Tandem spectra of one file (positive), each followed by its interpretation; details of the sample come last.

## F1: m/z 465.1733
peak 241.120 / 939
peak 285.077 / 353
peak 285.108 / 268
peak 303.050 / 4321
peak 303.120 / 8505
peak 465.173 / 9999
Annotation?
C21H30NaO10+; most likely C21H30O10 as [M+Na]+. No structure assigned. Confidence 0.97. Elutes at 4.8 min.
Fragment ions: 241.120: C14H18NaO2+ | 303.120: C15H20NaO5+ | 465.173: C21H30NaO10+ precursor

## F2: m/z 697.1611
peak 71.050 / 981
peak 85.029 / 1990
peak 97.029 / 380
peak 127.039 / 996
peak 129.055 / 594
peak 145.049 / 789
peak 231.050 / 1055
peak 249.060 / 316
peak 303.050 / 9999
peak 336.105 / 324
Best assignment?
Level 3: related to the [M+H]+ ion of Rhodiosin, CC1OC(Oc2cc(O)c3c(=O)c(O)c(-c4ccc(O)cc4)oc3c2O)C(O)C(OC2OC(CO)C(O)C(O)C2O)C1O, with +C3H2O3 (+86.0004 Da). So [M+H]+ of C30H32O19. The formula is firmer than the structure. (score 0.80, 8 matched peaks). Elutes at 4.8 min.
Fragment ions: 85.029: C4H5O2+ | 97.029: C5H5O2+ | 127.039: C6H7O3+ | 129.055: C6H9O3+ | 145.049: C6H9O4+ | 231.050: C9H11O7+ | 249.060: C9H13O8+ | 303.050: C15H11O7+

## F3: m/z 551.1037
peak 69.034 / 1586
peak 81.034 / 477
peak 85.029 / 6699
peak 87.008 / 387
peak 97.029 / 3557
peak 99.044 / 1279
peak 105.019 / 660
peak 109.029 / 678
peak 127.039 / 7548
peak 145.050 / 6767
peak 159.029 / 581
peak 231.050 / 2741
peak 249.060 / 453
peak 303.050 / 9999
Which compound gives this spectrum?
Level 3: C24H22O15 | [M+H]+ | Quercetin 3-O-malonylglucoside or isomer | c1c(O)cc2oc(-c3ccc(O)c(O)c3)c(OC3OC(COC(=O)CC(=O)O)C(O)C(O)C3O)c(=O)c2c1O. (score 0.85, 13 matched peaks). Elutes at 4.8 min.
Fragment ions: 69.034: C4H5O+ | 81.034: C5H5O+ | 85.029: C4H5O2+ | 87.008: C3H3O3+ | 97.029: C5H5O2+ | 99.044: C5H7O2+ | 105.019: C3H5O4+ | 109.029: C6H5O2+ | 127.039: C6H7O3+ | 145.050: C6H9O4+ | 159.029: C6H7O5+ | 231.050: C9H11O7+ | 303.050: C15H11O7+

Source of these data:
Species: Rumex scutatus
MS platform: Orbitrap Fusion
Sample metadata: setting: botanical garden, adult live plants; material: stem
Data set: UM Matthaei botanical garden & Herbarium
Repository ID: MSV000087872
